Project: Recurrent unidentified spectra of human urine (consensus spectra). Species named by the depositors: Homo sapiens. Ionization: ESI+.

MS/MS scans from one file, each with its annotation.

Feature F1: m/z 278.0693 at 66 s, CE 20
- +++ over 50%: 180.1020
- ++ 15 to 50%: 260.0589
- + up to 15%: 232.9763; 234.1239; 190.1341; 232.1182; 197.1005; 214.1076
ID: Likely formula C10H15NO6S ([M+H]+, ion C10H16NO6S+). Class: Organic sulfuric acids and derivatives. (p = 0.98).
Peak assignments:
- 260.0589 C10H14NO5S+ (loss of H2O)
- 180.1020 C10H14NO2+ (loss of H2O4S)

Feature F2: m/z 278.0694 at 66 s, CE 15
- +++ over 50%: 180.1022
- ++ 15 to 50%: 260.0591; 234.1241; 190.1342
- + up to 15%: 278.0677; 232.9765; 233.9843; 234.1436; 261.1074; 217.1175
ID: Likely formula C10H15NO6S ([M+H]+, ion C10H16NO6S+). Class: Organic sulfuric acids and derivatives. (p = 0.98).
Peak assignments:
- 278.0677 C10H16NO6S+ precursor
- 260.0591 C10H14NO5S+ (loss of H2O)
- 180.1022 C10H14NO2+ (loss of H2O4S)

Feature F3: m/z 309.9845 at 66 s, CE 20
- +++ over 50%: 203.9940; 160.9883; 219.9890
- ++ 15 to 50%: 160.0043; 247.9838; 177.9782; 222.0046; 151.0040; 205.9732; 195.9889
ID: Formula only (level 4): ion C6H7F3NO8S+; adduct uncertain.
Peak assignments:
- 247.9838 C5H5F3NO5S+ (loss of CH2O3)
- 151.0040 C4H4FO5+ (loss of C2H3F2NO3S)
